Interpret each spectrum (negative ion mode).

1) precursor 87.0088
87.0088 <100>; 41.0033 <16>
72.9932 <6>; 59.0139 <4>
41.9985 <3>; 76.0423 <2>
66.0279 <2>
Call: Composition C3H3O3-; not identified further. tR 4.0 min. CE 77.
Annotated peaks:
- 41.0033 C2HO-
- 59.0139 C2H3O2-
- 72.9932 C2HO3-
- 87.0088 precursor

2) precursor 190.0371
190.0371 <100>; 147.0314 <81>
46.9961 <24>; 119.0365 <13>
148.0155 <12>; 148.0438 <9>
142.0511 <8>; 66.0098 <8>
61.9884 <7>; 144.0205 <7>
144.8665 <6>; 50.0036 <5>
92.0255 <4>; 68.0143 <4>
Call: Ion C7H4N5O2-, likely [M-H]- of C7H5N5O2; structure open. Likely class: Pteridines and derivatives. tR 4.0 min. CE 77.
Ranked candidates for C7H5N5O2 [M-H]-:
- 2-amino-4-oxo-1H-pteridine-6-carbaldehyde, Nc1nc(=O)c2nc(C=O)cnc2[nH]1 (0.35)
- 7-amino-8H-pyrazino[2,3-e][1,3]diazepine-5,9-dione, Nc1nc(=O)c2nccnc2c(=O)[nH]1 (0.09)
- ADG, NC(=O)C1=C2C(=O)N=C(N)N=C2N=C1 (0.04)
- 2-amino-7-methylpteridine-4,6-dione, CC1=NC2=NC(N)=NC(=O)C2=NC1=O (0.04)
- none of these (0.48)
Annotated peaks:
- 50.0036 C3N-
- 68.0143 C3H2NO-
- 92.0255 C4H2N3-
- 119.0365 C5H3N4-
- 190.0371 precursor

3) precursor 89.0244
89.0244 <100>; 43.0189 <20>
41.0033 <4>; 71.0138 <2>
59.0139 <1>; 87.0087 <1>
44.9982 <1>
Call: Composition C3H5O3-; not identified further. tR 4.0 min. CE 77.
Annotated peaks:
- 41.0033 C2HO-
- 43.0189 C2H3O-
- 59.0139 C2H3O2-
- 71.0138 C3H3O2-
- 89.0244 precursor

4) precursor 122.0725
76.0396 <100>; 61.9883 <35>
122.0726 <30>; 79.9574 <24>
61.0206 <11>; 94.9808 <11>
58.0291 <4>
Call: Unknown. tR 4.0 min. CE 77.

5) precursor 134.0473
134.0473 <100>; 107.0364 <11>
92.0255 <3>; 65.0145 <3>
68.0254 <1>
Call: Best structure, with high confidence: Adenine, Nc1nc[nH]c2ncnc1-2 (C5H5N5, [M-H]-). tR 4.0 min. CE 77.
Ranked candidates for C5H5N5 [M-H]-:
- Adenine, Nc1nc[nH]c2ncnc1-2 (0.95)
- none of these (0.05)
Annotated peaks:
- 65.0145 C3HN2-
- 92.0255 C4H2N3-
- 107.0364 C4H3N4-
- 134.0473 precursor

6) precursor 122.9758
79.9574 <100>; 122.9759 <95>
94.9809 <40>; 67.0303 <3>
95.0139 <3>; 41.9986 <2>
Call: Ion C2H3O4S-, likely [M-H]- of C2H4O4S; structure open. Likely class: Organic sulfonic acids and derivatives. tR 4.0 min. CE 77.
Ranked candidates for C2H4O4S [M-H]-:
- Sulfoacetaldehyde, O=CCS(=O)(=O)O (0.48)
- oxirane-2-sulfonic acid, O=S(=O)(O)C1CO1 (0.04)
- none of these (0.48)
Annotated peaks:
- 94.9809 CH3O3S-
- 122.9759 precursor

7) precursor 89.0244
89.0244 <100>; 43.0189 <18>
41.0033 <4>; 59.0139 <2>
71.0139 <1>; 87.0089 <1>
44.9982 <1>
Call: Composition C3H5O3-; not identified further. tR 4.1 min. CE 77.
Annotated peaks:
- 41.0033 C2HO-
- 43.0189 C2H3O-
- 59.0139 C2H3O2-
- 71.0139 C3H3O2-
- 89.0244 precursor

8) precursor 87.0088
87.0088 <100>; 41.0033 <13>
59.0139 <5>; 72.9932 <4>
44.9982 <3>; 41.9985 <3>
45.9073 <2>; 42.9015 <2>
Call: Composition C3H3O3-; not identified further. tR 4.1 min. CE 77.
Annotated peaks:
- 41.0033 C2HO-
- 44.9982 CHO2-
- 59.0139 C2H3O2-
- 72.9932 C2HO3-
- 87.0088 precursor

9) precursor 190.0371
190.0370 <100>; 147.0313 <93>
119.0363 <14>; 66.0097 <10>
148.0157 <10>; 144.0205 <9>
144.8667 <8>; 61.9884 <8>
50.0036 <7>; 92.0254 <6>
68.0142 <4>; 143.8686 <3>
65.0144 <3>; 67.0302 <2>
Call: Ion C7H4N5O2-, likely [M-H]- of C7H5N5O2; structure open. Likely class: Pteridines and derivatives. tR 4.1 min. CE 77.
Ranked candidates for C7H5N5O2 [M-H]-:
- 2-amino-4-oxo-1H-pteridine-6-carbaldehyde, Nc1nc(=O)c2nc(C=O)cnc2[nH]1 (0.35)
- 7-amino-8H-pyrazino[2,3-e][1,3]diazepine-5,9-dione, Nc1nc(=O)c2nccnc2c(=O)[nH]1 (0.09)
- ADG, NC(=O)C1=C2C(=O)N=C(N)N=C2N=C1 (0.04)
- 2-amino-7-methylpteridine-4,6-dione, CC1=NC2=NC(N)=NC(=O)C2=NC1=O (0.04)
- none of these (0.48)
Annotated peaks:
- 50.0036 C3N-
- 68.0142 C3H2NO-
- 92.0254 C4H2N3-
- 119.0363 C5H3N4-
- 190.0370 precursor

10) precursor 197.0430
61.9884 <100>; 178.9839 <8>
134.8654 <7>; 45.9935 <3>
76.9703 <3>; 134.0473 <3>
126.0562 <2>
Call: No annotation. tR 4.1 min. CE 77.

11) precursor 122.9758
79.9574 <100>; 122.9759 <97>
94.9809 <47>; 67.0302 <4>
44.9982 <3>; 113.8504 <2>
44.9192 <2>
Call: Ion C2H3O4S-, likely [M-H]- of C2H4O4S; structure open. Likely class: Organic sulfonic acids and derivatives. tR 4.1 min. CE 77.
Ranked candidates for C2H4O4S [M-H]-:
- Sulfoacetaldehyde, O=CCS(=O)(=O)O (0.48)
- oxirane-2-sulfonic acid, O=S(=O)(O)C1CO1 (0.04)
- none of these (0.48)
Annotated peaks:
- 94.9809 CH3O3S-
- 122.9759 precursor

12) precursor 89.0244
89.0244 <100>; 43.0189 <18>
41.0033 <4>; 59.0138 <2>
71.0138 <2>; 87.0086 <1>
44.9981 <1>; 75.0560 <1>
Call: Composition C3H5O3-; not identified further. tR 4.1 min. CE 77.
Annotated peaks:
- 41.0033 C2HO-
- 43.0189 C2H3O-
- 59.0138 C2H3O2-
- 71.0138 C3H3O2-
- 89.0244 precursor

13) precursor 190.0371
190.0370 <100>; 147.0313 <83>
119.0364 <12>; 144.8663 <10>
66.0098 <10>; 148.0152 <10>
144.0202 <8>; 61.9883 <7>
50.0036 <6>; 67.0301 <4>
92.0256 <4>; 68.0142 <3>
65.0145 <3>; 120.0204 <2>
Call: Ion C7H4N5O2-, likely [M-H]- of C7H5N5O2; structure open. tR 4.1 min. CE 77.
Ranked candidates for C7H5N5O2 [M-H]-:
- 2-amino-4-oxo-1H-pteridine-6-carbaldehyde, Nc1nc(=O)c2nc(C=O)cnc2[nH]1 (0.35)
- 7-amino-8H-pyrazino[2,3-e][1,3]diazepine-5,9-dione, Nc1nc(=O)c2nccnc2c(=O)[nH]1 (0.09)
- ADG, NC(=O)C1=C2C(=O)N=C(N)N=C2N=C1 (0.04)
- 2-amino-7-methylpteridine-4,6-dione, CC1=NC2=NC(N)=NC(=O)C2=NC1=O (0.04)
- none of these (0.48)
Annotated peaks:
- 50.0036 C3N-
- 92.0256 C4H2N3-
- 119.0364 C5H3N4-
- 190.0370 precursor

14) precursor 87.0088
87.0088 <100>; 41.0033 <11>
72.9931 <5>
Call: Composition C3H3O3-; not identified further. tR 4.1 min. CE 77.
Annotated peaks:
- 41.0033 C2HO-
- 72.9931 C2HO3-
- 87.0088 precursor

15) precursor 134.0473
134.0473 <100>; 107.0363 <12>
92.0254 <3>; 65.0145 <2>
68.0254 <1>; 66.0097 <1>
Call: Best structure, with high confidence: Adenine, Nc1nc[nH]c2ncnc1-2 (C5H5N5, [M-H]-). tR 4.2 min. CE 77.
Ranked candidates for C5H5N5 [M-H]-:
- Adenine, Nc1nc[nH]c2ncnc1-2 (0.95)
- none of these (0.05)
Annotated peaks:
- 65.0145 C3HN2-
- 92.0254 C4H2N3-
- 107.0363 C4H3N4-
- 134.0473 precursor

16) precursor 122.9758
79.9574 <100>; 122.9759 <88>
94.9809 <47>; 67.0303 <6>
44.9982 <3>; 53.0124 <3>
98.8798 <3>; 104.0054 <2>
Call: Ion C2H3O4S-, likely [M-H]- of C2H4O4S; structure open. Likely class: Organic sulfonic acids and derivatives. tR 4.2 min. CE 77.
Ranked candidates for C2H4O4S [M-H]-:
- Sulfoacetaldehyde, O=CCS(=O)(=O)O (0.48)
- oxirane-2-sulfonic acid, O=S(=O)(O)C1CO1 (0.04)
- none of these (0.48)
Annotated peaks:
- 94.9809 CH3O3S-
- 122.9759 precursor

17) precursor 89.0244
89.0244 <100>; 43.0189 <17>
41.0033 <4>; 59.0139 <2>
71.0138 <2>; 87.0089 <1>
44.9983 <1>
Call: Composition C3H5O3-; not identified further. tR 4.2 min. CE 77.
Annotated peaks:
- 41.0033 C2HO-
- 43.0189 C2H3O-
- 59.0139 C2H3O2-
- 71.0138 C3H3O2-
- 89.0244 precursor

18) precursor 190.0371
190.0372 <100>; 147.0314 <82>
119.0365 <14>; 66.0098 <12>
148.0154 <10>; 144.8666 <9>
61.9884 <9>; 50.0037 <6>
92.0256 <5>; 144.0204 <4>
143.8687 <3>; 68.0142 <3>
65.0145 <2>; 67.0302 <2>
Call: Composition C7H4N5O2-; not identified further. Likely class: Pteridines and derivatives. tR 4.2 min. CE 77.
Annotated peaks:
- 50.0037 C3N-
- 92.0256 C4H2N3-
- 119.0365 C5H3N4-
- 190.0372 precursor

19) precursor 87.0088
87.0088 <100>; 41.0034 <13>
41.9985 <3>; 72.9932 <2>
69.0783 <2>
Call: Composition C3H3O3-; not identified further. tR 4.2 min. CE 77.
Annotated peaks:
- 41.0034 C2HO-
- 72.9932 C2HO3-
- 87.0088 precursor

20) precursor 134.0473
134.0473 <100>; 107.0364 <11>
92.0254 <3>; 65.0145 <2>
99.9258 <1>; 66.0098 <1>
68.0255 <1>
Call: Best structure, with high confidence: Adenine, Nc1nc[nH]c2ncnc1-2 (C5H5N5, [M-H]-). tR 4.2 min. CE 77.
Ranked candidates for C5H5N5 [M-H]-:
- Adenine, Nc1nc[nH]c2ncnc1-2 (0.95)
- none of these (0.05)
Annotated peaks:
- 65.0145 C3HN2-
- 92.0254 C4H2N3-
- 107.0364 C4H3N4-
- 134.0473 precursor

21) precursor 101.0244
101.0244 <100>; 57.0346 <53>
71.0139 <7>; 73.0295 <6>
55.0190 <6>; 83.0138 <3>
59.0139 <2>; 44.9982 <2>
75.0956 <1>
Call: Composition C4H5O3-; not identified further. tR 4.2 min. CE 77.
Annotated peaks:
- 55.0190 C3H3O-
- 57.0346 C3H5O-
- 59.0139 C2H3O2-
- 71.0139 C3H3O2-
- 73.0295 C3H5O2-
- 83.0138 C4H3O2-
- 101.0244 precursor

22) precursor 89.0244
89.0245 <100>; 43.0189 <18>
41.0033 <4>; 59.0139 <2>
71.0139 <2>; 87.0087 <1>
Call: Composition C3H5O3-; not identified further. tR 4.3 min. CE 77.
Annotated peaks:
- 41.0033 C2HO-
- 43.0189 C2H3O-
- 59.0139 C2H3O2-
- 71.0139 C3H3O2-
- 89.0245 precursor

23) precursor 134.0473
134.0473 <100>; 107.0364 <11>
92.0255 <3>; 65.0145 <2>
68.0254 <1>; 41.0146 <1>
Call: C5H5N5, seen as [M-H]-. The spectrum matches Adenine, Nc1ncnc2nc[nH]c12 (MSI level 2). Isomers are not excluded. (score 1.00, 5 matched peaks). tR 4.3 min. CE 77.
Annotated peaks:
- 65.0145 C3HN2-
- 92.0255 C4H2N3-
- 107.0364 C4H3N4-
- 134.0473 precursor

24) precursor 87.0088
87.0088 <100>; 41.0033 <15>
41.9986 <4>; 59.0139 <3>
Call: Composition C3H3O3-; not identified further. tR 4.3 min. CE 77.
Annotated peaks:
- 41.0033 C2HO-
- 59.0139 C2H3O2-
- 87.0088 precursor

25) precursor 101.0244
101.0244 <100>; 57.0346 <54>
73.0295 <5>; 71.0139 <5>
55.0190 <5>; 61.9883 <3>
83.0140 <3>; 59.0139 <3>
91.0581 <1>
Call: Composition C4H5O3-; not identified further. tR 4.3 min. CE 77.
Annotated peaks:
- 55.0190 C3H3O-
- 57.0346 C3H5O-
- 59.0139 C2H3O2-
- 71.0139 C3H3O2-
- 73.0295 C3H5O2-
- 83.0140 C4H3O2-
- 101.0244 precursor

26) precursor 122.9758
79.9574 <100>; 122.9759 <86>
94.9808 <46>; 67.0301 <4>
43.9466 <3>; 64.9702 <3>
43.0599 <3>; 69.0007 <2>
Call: Ion C2H3O4S-, likely [M-H]- of C2H4O4S; structure open. Likely class: Organic sulfonic acids and derivatives. tR 4.3 min. CE 77.
Ranked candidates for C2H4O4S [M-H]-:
- Sulfoacetaldehyde, O=CCS(=O)(=O)O (0.48)
- oxirane-2-sulfonic acid, O=S(=O)(O)C1CO1 (0.04)
- none of these (0.48)
Annotated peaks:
- 94.9808 CH3O3S-
- 122.9759 precursor

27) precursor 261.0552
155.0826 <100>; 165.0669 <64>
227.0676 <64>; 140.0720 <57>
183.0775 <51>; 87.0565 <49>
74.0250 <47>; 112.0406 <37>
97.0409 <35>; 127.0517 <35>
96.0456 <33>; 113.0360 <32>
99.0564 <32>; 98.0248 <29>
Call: Composition C9H13N2O5S-; not identified further. Likely class: Carboxylic acids and derivatives. tR 4.4 min. CE 77.
Annotated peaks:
- 74.0250 C2H4NO2-
- 87.0565 C3H7N2O-
- 96.0456 C5H6NO-
- 97.0409 C4H5N2O-
- 98.0248 C4H4NO2-
- 99.0564 C4H7N2O-
- 112.0406 C5H6NO2-
- 113.0360 C4H5N2O2-
- 127.0517 C5H7N2O2-
- 140.0720 C7H10NO2-
- 155.0826 C7H11N2O2-
- 165.0669 C8H9N2O2-
- 183.0775 C8H11N2O3-
- 227.0676 C9H11N2O5-

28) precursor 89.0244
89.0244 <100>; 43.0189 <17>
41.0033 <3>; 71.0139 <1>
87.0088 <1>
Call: Composition C3H5O3-; not identified further. tR 4.4 min. CE 77.
Annotated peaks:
- 41.0033 C2HO-
- 43.0189 C2H3O-
- 71.0139 C3H3O2-
- 89.0244 precursor

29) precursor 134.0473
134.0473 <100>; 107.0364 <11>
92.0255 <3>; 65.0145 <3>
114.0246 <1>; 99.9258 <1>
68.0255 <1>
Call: Best structure, with high confidence: Adenine, Nc1nc[nH]c2ncnc1-2 (C5H5N5, [M-H]-). tR 4.4 min. CE 77.
Ranked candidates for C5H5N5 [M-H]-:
- Adenine, Nc1nc[nH]c2ncnc1-2 (0.94)
- none of these (0.06)
Annotated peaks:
- 65.0145 C3HN2-
- 92.0255 C4H2N3-
- 107.0364 C4H3N4-
- 134.0473 precursor

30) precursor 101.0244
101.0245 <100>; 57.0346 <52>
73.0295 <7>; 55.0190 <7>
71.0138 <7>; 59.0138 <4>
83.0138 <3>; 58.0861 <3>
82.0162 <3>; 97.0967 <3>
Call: Composition C4H5O3-; not identified further. tR 4.4 min. CE 77.
Annotated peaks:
- 55.0190 C3H3O-
- 57.0346 C3H5O-
- 59.0138 C2H3O2-
- 71.0138 C3H3O2-
- 73.0295 C3H5O2-
- 83.0138 C4H3O2-
- 101.0245 precursor

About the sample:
Sample origin: Mus musculus
MS platform: Thermo orbitrap exploris 240
Preparation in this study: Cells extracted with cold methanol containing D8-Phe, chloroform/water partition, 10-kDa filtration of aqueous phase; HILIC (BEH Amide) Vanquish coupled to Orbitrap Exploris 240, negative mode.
This injection: material: differentiated brown adipocytes; treatment: 13C-labelled BCAA (Leu, Ile, Val) tracer; genotype: control (empty vector); time: 2 h; Cell
Data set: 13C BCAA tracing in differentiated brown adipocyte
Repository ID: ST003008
